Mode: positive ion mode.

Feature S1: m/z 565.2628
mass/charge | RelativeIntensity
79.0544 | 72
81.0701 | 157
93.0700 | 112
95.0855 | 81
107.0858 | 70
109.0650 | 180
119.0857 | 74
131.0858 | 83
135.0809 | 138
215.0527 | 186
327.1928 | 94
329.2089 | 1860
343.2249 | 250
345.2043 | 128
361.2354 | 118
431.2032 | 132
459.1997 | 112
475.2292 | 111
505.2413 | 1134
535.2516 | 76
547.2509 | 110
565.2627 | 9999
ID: Ion C27H42NaO11+, likely [M+Na]+ of C27H42O11; structure open. Eluted at 11.1 min.
Fragment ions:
  81.0701 C6H9+
  93.0700 C7H9+
  95.0855 C7H11+
  109.0650 C7H9O+
  119.0857 C9H11+
  131.0858 C10H11+
  135.0809 C9H11O+
  215.0527 C7H12NaO6+
  327.1928 C19H28NaO3+
  329.2089 C19H30NaO3+
  343.2249 C20H32NaO3+
  345.2043 C19H30NaO4+
  361.2354 C20H34NaO4+
  431.2032 C22H32NaO7+
  459.1997 C23H32NaO8+
  475.2292 C24H36NaO8+
  505.2413 C25H38NaO9+
  535.2516 C26H40NaO10+
  547.2509 C27H40NaO10+
  565.2627 C27H42NaO11+ precursor
Ranked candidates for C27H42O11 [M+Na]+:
  CCC(=O)OC1C(OC(C)=O)C2(O)C(CC(O)C2(C)C)C(C)(O)C2CCC3C(OC(C)=O)C12C(O)C3(C)O: 21%
  CCC(=O)OC1C2CCC3C(C)(O)C4CC(O)C(C)(C)C4(O)C(OC(C)=O)C(OC(C)=O)C13C(O)C2(C)O: 14%
  Gulmirecin A, CC=C(C)C1CC=C(C)C(OC2OC(CO)C(O)C2O)C(OC(=O)CC(C)C)C(=O)CC(O)C(C)C(=O)O1: 6%
  none of these: 59%

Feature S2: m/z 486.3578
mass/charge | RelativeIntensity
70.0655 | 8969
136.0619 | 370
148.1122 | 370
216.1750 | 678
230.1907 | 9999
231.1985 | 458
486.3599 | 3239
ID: Tentative composition C30H48NO4+. Eluted at 11.1 min.
Fragment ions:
  70.0655 C4H8N+
  216.1750 C15H22N+
  230.1907 C16H24N+
  486.3599 C30H48NO4+ precursor

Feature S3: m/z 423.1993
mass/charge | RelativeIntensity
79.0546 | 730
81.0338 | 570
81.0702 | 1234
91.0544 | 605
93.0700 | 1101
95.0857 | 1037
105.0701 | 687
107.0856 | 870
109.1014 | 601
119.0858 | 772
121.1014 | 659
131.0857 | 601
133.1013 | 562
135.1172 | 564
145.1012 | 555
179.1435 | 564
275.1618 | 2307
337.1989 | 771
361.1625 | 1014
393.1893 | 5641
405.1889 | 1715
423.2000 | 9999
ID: Ion C20H32NaO8+, likely [M+Na]+ of C20H32O8; structure open. Eluted at 11.2 min.
Fragment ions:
  79.0546 C6H7+
  81.0338 C5H5O+
  81.0702 C6H9+
  91.0544 C7H7+
  93.0700 C7H9+
  95.0857 C7H11+
  105.0701 C8H9+
  107.0856 C8H11+
  109.1014 C8H13+
  119.0858 C9H11+
  121.1014 C9H13+
  131.0857 C10H11+
  133.1013 C10H13+
  135.1172 C10H15+
  145.1012 C11H13+
  179.1435 C12H19O+
  275.1618 C15H24NaO3+
  337.1989 C17H30NaO5+
  361.1625 C18H26NaO6+
  393.1893 C19H30NaO7+
  405.1889 C20H30NaO7+
  423.2000 C20H32NaO8+ precursor

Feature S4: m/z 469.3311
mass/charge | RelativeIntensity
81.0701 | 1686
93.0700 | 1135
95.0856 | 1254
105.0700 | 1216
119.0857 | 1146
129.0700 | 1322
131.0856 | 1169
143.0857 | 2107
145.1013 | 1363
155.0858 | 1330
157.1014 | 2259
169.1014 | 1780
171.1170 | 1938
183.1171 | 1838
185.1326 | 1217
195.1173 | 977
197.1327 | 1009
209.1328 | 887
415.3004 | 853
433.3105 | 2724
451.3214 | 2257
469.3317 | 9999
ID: Ion formula C30H45O4+; adduct and structure open. Eluted at 11.2 min.
Fragment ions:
  81.0701 C6H9+
  93.0700 C7H9+
  95.0856 C7H11+
  105.0700 C8H9+
  119.0857 C9H11+
  129.0700 C10H9+
  131.0856 C10H11+
  143.0857 C11H11+
  145.1013 C11H13+
  155.0858 C12H11+
  157.1014 C12H13+
  169.1014 C13H13+
  171.1170 C13H15+
  183.1171 C14H15+
  185.1326 C14H17+
  195.1173 C15H15+
  197.1327 C15H17+
  209.1328 C16H17+
  415.3004 C30H39O+
  433.3105 C30H41O2+
  451.3214 C30H43O3+
  469.3317 C30H45O4+ precursor

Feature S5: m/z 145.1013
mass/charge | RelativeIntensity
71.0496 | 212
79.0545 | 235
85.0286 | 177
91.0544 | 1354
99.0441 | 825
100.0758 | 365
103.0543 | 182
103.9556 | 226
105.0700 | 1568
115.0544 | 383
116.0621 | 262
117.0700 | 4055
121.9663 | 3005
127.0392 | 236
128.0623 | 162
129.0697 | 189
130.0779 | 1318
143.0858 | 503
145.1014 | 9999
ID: Ion formula C11H13+; adduct and structure open. Eluted at 11.2 min.
Fragment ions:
  79.0545 C6H7+
  91.0544 C7H7+
  103.0543 C8H7+
  105.0700 C8H9+
  115.0544 C9H7+
  117.0700 C9H9+
  129.0697 C10H9+
  130.0779 C10H10+•
  145.1014 C11H13+ precursor

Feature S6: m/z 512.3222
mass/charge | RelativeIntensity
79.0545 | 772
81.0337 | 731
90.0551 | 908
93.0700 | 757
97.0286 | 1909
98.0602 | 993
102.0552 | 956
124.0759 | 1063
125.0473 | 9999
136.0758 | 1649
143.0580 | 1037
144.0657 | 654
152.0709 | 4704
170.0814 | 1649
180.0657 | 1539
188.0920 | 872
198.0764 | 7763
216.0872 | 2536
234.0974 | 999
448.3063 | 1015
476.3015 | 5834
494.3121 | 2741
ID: Ion formula C27H46NO8+; adduct and structure open. Eluted at 11.2 min.
Fragment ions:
  79.0545 C6H7+
  81.0337 C5H5O+
  90.0551 C3H8NO2+
  93.0700 C7H9+
  97.0286 C5H5O2+
  98.0602 C5H8NO+
  102.0552 C4H8NO2+
  124.0759 C7H10NO+
  125.0473 C6H7NO2+•
  136.0758 C8H10NO+
  144.0657 C6H10NO3+
  152.0709 C8H10NO2+
  170.0814 C8H12NO3+
  180.0657 C9H10NO3+
  188.0920 C8H14NO4+
  198.0764 C9H12NO4+
  216.0872 C9H14NO5+
  234.0974 C9H16NO6+
  448.3063 C26H42NO5+
  476.3015 C27H42NO6+
  494.3121 C27H44NO7+

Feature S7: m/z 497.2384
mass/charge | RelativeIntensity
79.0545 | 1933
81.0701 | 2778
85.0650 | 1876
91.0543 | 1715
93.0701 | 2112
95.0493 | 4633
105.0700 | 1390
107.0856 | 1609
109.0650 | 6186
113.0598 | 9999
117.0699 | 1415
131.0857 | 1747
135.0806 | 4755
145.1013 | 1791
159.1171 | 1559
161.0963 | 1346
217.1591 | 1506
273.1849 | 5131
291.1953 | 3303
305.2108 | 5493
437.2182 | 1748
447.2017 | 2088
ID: Ion formula C25H37O10+; adduct and structure open. Eluted at 11.3 min.
Fragment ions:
  79.0545 C6H7+
  81.0701 C6H9+
  85.0650 C5H9O+
  91.0543 C7H7+
  93.0701 C7H9+
  95.0493 C6H7O+
  105.0700 C8H9+
  107.0856 C8H11+
  109.0650 C7H9O+
  113.0598 C6H9O2+
  117.0699 C9H9+
  131.0857 C10H11+
  135.0806 C9H11O+
  145.1013 C11H13+
  159.1171 C12H15+
  161.0963 C11H13O+
  217.1591 C15H21O+
  273.1849 C18H25O2+
  291.1953 C18H27O3+
  305.2108 C19H29O3+
  437.2182 C23H33O8+
  447.2017 C24H31O8+

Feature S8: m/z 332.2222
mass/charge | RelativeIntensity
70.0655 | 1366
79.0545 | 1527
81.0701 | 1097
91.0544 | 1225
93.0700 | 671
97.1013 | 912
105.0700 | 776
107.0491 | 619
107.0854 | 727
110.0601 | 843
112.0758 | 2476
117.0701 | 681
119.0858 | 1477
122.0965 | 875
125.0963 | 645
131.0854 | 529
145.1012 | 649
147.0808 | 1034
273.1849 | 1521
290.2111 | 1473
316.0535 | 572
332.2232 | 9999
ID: Ion formula C20H30NO3+; adduct and structure open. Eluted at 11.4 min.
Fragment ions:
  70.0655 C4H8N+
  79.0545 C6H7+
  81.0701 C6H9+
  91.0544 C7H7+
  93.0700 C7H9+
  97.1013 C7H13+
  105.0700 C8H9+
  107.0491 C7H7O+
  107.0854 C8H11+
  110.0601 C6H8NO+
  112.0758 C6H10NO+
  117.0701 C9H9+
  119.0858 C9H11+
  122.0965 C8H12N+
  125.0963 C8H13O+
  131.0854 C10H11+
  145.1012 C11H13+
  147.0808 C10H11O+
  273.1849 C18H25O2+
  290.2111 C18H28NO2+
  332.2232 C20H30NO3+ precursor

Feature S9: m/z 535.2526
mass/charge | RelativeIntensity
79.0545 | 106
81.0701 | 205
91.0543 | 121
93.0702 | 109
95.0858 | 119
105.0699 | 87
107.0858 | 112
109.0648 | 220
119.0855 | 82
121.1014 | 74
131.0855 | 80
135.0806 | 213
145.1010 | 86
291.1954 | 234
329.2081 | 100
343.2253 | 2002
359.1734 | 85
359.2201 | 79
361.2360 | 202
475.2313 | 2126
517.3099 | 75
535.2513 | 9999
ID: Ion C26H40NaO10+, likely [M+Na]+ of C26H40O10; structure open. Eluted at 11.5 min.
Fragment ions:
  79.0545 C6H7+
  81.0701 C6H9+
  91.0543 C7H7+
  93.0702 C7H9+
  95.0858 C7H11+
  105.0699 C8H9+
  107.0858 C8H11+
  109.0648 C7H9O+
  135.0806 C9H11O+
  145.1010 C11H13+
  291.1954 C18H27O3+
  329.2081 C19H30NaO3+
  343.2253 C20H32NaO3+
  361.2360 C20H34NaO4+
  475.2313 C24H36NaO8+
  535.2513 C26H40NaO10+ precursor

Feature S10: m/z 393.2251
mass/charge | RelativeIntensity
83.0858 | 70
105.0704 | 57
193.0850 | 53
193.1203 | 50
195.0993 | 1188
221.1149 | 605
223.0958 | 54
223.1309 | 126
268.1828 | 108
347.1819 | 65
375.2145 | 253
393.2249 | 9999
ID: Ion C20H34NaO6+, likely [M+Na]+ of C20H34O6; structure open. Eluted at 11.5 min.
Fragment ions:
  83.0858 C6H11+
  105.0704 C8H9+
  193.1203 C10H18NaO2+
  195.0993 C9H16NaO3+
  221.1149 C11H18NaO3+
  223.0958 C12H15O4+
  223.1309 C11H20NaO3+
  347.1819 C18H28NaO5+
  375.2145 C20H32NaO5+
  393.2249 C20H34NaO6+ precursor

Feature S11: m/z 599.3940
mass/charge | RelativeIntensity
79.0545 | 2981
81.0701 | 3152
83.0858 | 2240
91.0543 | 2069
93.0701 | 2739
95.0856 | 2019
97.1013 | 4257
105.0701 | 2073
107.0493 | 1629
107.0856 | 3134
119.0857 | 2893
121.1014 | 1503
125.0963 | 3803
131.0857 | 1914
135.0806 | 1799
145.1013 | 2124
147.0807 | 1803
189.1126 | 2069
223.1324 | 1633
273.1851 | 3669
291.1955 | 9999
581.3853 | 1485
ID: Ion formula C36H55O7+; adduct and structure open. Eluted at 11.5 min.
Fragment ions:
  79.0545 C6H7+
  81.0701 C6H9+
  83.0858 C6H11+
  91.0543 C7H7+
  93.0701 C7H9+
  95.0856 C7H11+
  97.1013 C7H13+
  105.0701 C8H9+
  107.0493 C7H7O+
  107.0856 C8H11+
  119.0857 C9H11+
  121.1014 C9H13+
  125.0963 C8H13O+
  131.0857 C10H11+
  135.0806 C9H11O+
  145.1013 C11H13+
  147.0807 C10H11O+
  189.1126 C9H17O4+
  223.1324 C13H19O3+
  273.1851 C18H25O2+
  291.1955 C18H27O3+
  581.3853 C36H53O6+

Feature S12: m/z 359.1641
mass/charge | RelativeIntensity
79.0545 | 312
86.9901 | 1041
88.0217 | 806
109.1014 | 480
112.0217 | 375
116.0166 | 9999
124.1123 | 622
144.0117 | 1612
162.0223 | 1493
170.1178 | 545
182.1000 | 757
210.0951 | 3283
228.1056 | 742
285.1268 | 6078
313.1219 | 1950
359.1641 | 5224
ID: Ion C16H27N2O5S+, likely [M+H]+ of C16H26N2O5S; structure open. Likely class: Carboxylic acids and derivatives. Eluted at 11.6 min.
Fragment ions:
  86.9901 C3H3OS+
  88.0217 C3H6NS+
  109.1014 C8H13+
  116.0166 C4H6NOS+
  124.1123 C8H14N+
  144.0117 C5H6NO2S+
  162.0223 C5H8NO3S+
  170.1178 C9H16NO2+
  182.1000 C10H16NS+
  210.0951 C11H16NOS+
  228.1056 C11H18NO2S+
  285.1268 C13H21N2O3S+
  313.1219 C14H21N2O4S+
  359.1641 C16H27N2O5S+ precursor

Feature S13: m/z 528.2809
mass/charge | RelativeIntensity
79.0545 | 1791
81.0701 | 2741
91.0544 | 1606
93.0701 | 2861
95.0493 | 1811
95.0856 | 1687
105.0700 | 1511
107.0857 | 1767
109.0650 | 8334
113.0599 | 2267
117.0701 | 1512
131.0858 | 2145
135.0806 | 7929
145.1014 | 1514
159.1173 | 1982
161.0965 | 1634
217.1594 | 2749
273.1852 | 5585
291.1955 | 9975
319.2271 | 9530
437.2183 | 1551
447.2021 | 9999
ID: Ion C26H42NO10+, likely [M+NH4]+ of C26H38O10; structure open. Eluted at 11.6 min.
Fragment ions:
  79.0545 C6H7+
  81.0701 C6H9+
  91.0544 C7H7+
  93.0701 C7H9+
  95.0493 C6H7O+
  95.0856 C7H11+
  105.0700 C8H9+
  107.0857 C8H11+
  109.0650 C7H9O+
  113.0599 C6H9O2+
  117.0701 C9H9+
  131.0858 C10H11+
  135.0806 C9H11O+
  145.1014 C11H13+
  159.1173 C12H15+
  161.0965 C11H13O+
  217.1594 C15H21O+
  273.1852 C18H25O2+
  291.1955 C18H27O3+
  319.2271 C20H31O3+
  437.2183 C23H33O8+
  447.2021 C24H31O8+

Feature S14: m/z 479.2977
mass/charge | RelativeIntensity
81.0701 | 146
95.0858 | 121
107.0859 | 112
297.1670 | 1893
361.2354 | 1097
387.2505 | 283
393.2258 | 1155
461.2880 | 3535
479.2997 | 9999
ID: Ion C25H44NaO7+, likely [M+Na]+ of C25H44O7; structure open. Eluted at 11.9 min.
Fragment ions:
  81.0701 C6H9+
  297.1670 C14H26NaO5+
  361.2354 C20H34NaO4+
  387.2505 C22H36NaO4+
  393.2258 C20H34NaO6+
  461.2880 C25H42NaO6+
  479.2997 C25H44NaO7+ precursor

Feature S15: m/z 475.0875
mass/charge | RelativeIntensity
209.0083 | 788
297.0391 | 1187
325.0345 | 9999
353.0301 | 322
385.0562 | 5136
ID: Ion formula C22H19O12+; adduct and structure open. Eluted at 12.0 min.
Fragment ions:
  209.0083 C9H5O6+
  297.0391 C16H9O6+
  325.0345 C17H9O7+
  385.0562 C19H13O9+

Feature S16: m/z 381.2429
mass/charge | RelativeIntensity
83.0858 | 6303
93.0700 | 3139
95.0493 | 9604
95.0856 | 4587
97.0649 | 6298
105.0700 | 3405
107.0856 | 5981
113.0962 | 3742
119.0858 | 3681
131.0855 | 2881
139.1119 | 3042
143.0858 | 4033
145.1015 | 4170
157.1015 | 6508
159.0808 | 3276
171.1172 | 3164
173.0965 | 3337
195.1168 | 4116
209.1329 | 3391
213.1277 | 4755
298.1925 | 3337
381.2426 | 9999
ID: Ion formula C25H33O3+; adduct and structure open. Eluted at 12.0 min.
Fragment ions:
  83.0858 C6H11+
  93.0700 C7H9+
  95.0493 C6H7O+
  95.0856 C7H11+
  97.0649 C6H9O+
  105.0700 C8H9+
  107.0856 C8H11+
  113.0962 C7H13O+
  119.0858 C9H11+
  131.0855 C10H11+
  139.1119 C9H15O+
  143.0858 C11H11+
  145.1015 C11H13+
  157.1015 C12H13+
  159.0808 C11H11O+
  171.1172 C13H15+
  173.0965 C12H13O+
  195.1168 C15H15+
  209.1329 C16H17+
  213.1277 C15H17O+
  298.1925 C20H26O2+•
  381.2426 C25H33O3+ precursor

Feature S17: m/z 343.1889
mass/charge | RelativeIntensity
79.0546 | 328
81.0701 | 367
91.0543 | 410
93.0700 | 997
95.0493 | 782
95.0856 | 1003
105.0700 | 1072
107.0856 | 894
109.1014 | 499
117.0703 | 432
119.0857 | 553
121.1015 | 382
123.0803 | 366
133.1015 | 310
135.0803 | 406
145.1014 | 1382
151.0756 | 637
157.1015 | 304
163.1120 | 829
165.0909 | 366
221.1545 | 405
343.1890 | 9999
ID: Ion formula C19H28NaO4+; adduct and structure open. Another ion of the same compound would help confirm this. Eluted at 12.0 min.
Fragment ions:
  79.0546 C6H7+
  81.0701 C6H9+
  91.0543 C7H7+
  93.0700 C7H9+
  95.0493 C6H7O+
  95.0856 C7H11+
  105.0700 C8H9+
  107.0856 C8H11+
  109.1014 C8H13+
  117.0703 C9H9+
  119.0857 C9H11+
  121.1015 C9H13+
  123.0803 C8H11O+
  133.1015 C10H13+
  135.0803 C9H11O+
  145.1014 C11H13+
  151.0756 C9H11O2+
  157.1015 C12H13+
  163.1120 C11H15O+
  165.0909 C10H13O2+
  221.1545 C14H21O2+
  343.1890 C19H28NaO4+ precursor

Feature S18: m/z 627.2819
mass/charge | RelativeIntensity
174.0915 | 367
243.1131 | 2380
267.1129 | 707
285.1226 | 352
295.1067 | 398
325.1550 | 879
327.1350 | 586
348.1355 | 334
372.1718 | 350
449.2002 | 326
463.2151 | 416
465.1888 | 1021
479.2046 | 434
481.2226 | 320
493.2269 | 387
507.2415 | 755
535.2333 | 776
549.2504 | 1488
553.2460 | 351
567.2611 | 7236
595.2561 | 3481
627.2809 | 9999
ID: Ion C35H39N4O7+, likely [M+H]+ of C35H38N4O7; structure open. Likely class: Tetrapyrroles and derivatives. Eluted at 12.0 min.
Fragment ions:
  174.0915 C11H12NO+
  243.1131 C14H15N2O2+
  267.1129 C16H15N2O2+
  285.1226 C16H17N2O3+
  325.1550 C19H21N2O3+
  327.1350 C18H19N2O4+
  348.1355 C20H18N3O3+
  372.1718 C23H22N3O2+
  449.2002 C33H25N2+
  465.1888 C25H27N3O6+•
  535.2333 C32H31N4O4+
  549.2504 C33H33N4O4+
  553.2460 C32H33N4O5+
  567.2611 C33H35N4O5+
  595.2561 C34H35N4O6+
  627.2809 C35H39N4O7+ precursor
Ranked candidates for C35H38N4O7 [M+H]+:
  C=CC1=C(C)C(=CC2=NC(=C3c4[nH]c(Cc5[nH]c(C=O)c(C)c5CC)c(C)c4C(=O)C3C(=O)OC)C(CCC(=O)O)C2C)NC1=O: 11%
  none of these: 89%

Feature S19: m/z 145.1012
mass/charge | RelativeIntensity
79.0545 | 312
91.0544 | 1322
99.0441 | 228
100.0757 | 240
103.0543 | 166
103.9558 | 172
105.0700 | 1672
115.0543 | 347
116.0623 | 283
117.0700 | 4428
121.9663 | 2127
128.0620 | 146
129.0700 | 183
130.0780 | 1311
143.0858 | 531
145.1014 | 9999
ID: Ion formula C11H13+; adduct and structure open. Eluted at 12.5 min.
Fragment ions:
  79.0545 C6H7+
  91.0544 C7H7+
  105.0700 C8H9+
  115.0543 C9H7+
  117.0700 C9H9+
  129.0700 C10H9+
  130.0780 C10H10+•
  145.1014 C11H13+ precursor

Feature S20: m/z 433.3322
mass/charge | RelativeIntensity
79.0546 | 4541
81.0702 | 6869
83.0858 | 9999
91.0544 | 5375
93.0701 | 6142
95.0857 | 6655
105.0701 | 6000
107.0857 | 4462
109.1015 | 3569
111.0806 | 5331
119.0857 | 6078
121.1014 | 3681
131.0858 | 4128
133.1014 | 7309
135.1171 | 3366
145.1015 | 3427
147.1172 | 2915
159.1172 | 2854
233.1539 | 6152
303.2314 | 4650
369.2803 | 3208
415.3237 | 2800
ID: Ion formula C27H45O4+; adduct and structure open. Eluted at 12.6 min.
Fragment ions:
  79.0546 C6H7+
  81.0702 C6H9+
  83.0858 C6H11+
  91.0544 C7H7+
  93.0701 C7H9+
  95.0857 C7H11+
  105.0701 C8H9+
  107.0857 C8H11+
  109.1015 C8H13+
  111.0806 C7H11O+
  119.0857 C9H11+
  121.1014 C9H13+
  131.0858 C10H11+
  133.1014 C10H13+
  135.1171 C10H15+
  145.1015 C11H13+
  147.1172 C11H15+
  159.1172 C12H15+
  233.1539 C15H21O2+
  303.2314 C20H31O2+
  369.2803 C25H37O2+

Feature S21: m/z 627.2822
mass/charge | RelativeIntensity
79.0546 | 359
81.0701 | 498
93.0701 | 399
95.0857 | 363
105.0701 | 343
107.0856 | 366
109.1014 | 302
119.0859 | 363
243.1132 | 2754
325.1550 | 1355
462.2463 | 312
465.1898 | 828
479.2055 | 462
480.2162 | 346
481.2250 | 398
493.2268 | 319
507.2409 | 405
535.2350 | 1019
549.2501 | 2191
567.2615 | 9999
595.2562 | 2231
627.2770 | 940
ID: Ion C35H39N4O7+, likely [M+H]+ of C35H38N4O7; structure open. Eluted at 12.7 min.
Fragment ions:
  81.0701 C6H9+
  243.1132 C14H15N2O2+
  325.1550 C19H21N2O3+
  535.2350 C32H31N4O4+
  549.2501 C33H33N4O4+
  567.2615 C33H35N4O5+
  595.2562 C34H35N4O6+
  627.2770 C35H39N4O7+ precursor
Ranked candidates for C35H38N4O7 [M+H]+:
  C=CC1=C(C)C(=CC2=NC(=C3c4[nH]c(Cc5[nH]c(C=O)c(C)c5CC)c(C)c4C(=O)C3C(=O)OC)C(CCC(=O)O)C2C)NC1=O: 15%
  CCC1c2cc3[nH]c4c(c3C)C(=O)C(O)(C(=O)OC)c4c3nc(cc4[nH]c(cc(n2)C1C)c(C(C)=O)c4C)C(C)C3CCC(=O)O: 3%
  none of these: 82%

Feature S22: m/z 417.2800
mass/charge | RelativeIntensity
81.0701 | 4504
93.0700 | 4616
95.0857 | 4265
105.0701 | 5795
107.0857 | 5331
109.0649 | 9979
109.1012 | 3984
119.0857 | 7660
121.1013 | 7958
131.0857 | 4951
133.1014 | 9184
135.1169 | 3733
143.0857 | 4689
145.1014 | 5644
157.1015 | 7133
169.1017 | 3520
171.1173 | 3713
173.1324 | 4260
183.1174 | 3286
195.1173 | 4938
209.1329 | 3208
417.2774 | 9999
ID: Tentative composition C29H37O2+. Eluted at 12.7 min.
Fragment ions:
  81.0701 C6H9+
  93.0700 C7H9+
  95.0857 C7H11+
  105.0701 C8H9+
  107.0857 C8H11+
  109.0649 C7H9O+
  109.1012 C8H13+
  119.0857 C9H11+
  121.1013 C9H13+
  131.0857 C10H11+
  133.1014 C10H13+
  135.1169 C10H15+
  143.0857 C11H11+
  145.1014 C11H13+
  157.1015 C12H13+
  169.1017 C13H13+
  171.1173 C13H15+
  173.1324 C13H17+
  183.1174 C14H15+
  195.1173 C15H15+
  209.1329 C16H17+
  417.2774 C29H37O2+ precursor

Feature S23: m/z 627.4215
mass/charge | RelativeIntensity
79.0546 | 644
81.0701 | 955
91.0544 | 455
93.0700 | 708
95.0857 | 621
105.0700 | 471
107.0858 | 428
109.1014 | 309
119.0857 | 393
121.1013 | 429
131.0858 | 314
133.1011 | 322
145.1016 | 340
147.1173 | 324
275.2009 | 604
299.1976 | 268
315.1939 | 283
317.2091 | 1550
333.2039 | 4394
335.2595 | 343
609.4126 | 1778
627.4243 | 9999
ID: Ion C36H60NaO7+, likely [M+Na]+ of C36H60O7; structure open. Eluted at 12.9 min.
Fragment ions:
  79.0546 C6H7+
  81.0701 C6H9+
  91.0544 C7H7+
  93.0700 C7H9+
  95.0857 C7H11+
  105.0700 C8H9+
  107.0858 C8H11+
  109.1014 C8H13+
  119.0857 C9H11+
  121.1013 C9H13+
  131.0858 C10H11+
  133.1011 C10H13+
  145.1016 C11H13+
  147.1173 C11H15+
  275.2009 C18H27O2+
  299.1976 C18H28NaO2+
  315.1939 C18H28NaO3+
  317.2091 C18H30NaO3+
  333.2039 C18H30NaO4+
  335.2595 C21H35O3+
  609.4126 C36H58NaO6+
  627.4243 C36H60NaO7+ precursor

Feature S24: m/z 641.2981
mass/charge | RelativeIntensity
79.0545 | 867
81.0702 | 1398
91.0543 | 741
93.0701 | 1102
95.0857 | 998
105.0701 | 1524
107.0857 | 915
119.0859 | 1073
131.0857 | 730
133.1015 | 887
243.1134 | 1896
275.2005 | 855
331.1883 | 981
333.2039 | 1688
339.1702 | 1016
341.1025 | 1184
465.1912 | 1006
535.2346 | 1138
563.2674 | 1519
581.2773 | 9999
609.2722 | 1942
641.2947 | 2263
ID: Ion C36H41N4O7+, likely [M+H]+ of C36H40N4O7; structure open. Likely class: Tetrapyrroles and derivatives. Eluted at 13.0 min.
Fragment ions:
  79.0545 C6H7+
  81.0702 C6H9+
  91.0543 C7H7+
  93.0701 C7H9+
  95.0857 C7H11+
  105.0701 C8H9+
  107.0857 C8H11+
  119.0859 C9H11+
  131.0857 C10H11+
  133.1015 C10H13+
  243.1134 C14H15N2O2+
  275.2005 C18H27O2+
  331.1883 C15H27N2O6+
  333.2039 C15H29N2O6+
  339.1702 C20H23N2O3+
  535.2346 C32H31N4O4+
  563.2674 C34H35N4O4+
  581.2773 C34H37N4O5+
  609.2722 C35H37N4O6+
  641.2947 C36H41N4O7+ precursor

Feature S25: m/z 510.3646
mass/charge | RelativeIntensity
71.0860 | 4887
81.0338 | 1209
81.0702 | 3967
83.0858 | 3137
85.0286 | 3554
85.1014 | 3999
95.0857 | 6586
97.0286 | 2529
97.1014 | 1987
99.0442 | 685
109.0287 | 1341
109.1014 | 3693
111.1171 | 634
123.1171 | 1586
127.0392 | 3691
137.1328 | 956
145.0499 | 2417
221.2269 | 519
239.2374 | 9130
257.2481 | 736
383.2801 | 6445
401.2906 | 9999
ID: Ion C25H52NO9+, likely [M+NH4]+ of C25H48O9; structure open. Eluted at 13.0 min.
Fragment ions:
  71.0860 C5H11+
  81.0338 C5H5O+
  81.0702 C6H9+
  83.0858 C6H11+
  85.0286 C4H5O2+
  85.1014 C6H13+
  95.0857 C7H11+
  97.0286 C5H5O2+
  97.1014 C7H13+
  99.0442 C5H7O2+
  109.0287 C6H5O2+
  109.1014 C8H13+
  111.1171 C8H15+
  123.1171 C9H15+
  127.0392 C6H7O3+
  137.1328 C10H17+
  145.0499 C6H9O4+
  221.2269 C16H29+
  239.2374 C16H31O+
  257.2481 C16H33O2+
  383.2801 C22H39O5+
  401.2906 C22H41O6+
Ranked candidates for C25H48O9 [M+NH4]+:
  CCCCCCCCCCCCCCCC(=O)OCC1OC(OCC(O)CO)C(O)C(O)C1O: 14%
  CCCCCCCCCCCCCCCC(=O)OCC1OC(OC(CO)CO)C(O)C(O)C1O (in silico): 3%
  none of these: 83%

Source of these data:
Study organism: Solanum lycopersicum
Acquired on: Q Exactive
Preparation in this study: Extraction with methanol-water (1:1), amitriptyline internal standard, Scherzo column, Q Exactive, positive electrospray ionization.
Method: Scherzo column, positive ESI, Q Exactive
Material: soil
Extract: methanol-water (1:1)
Dataset: Tomato Endophyte Positive Mode
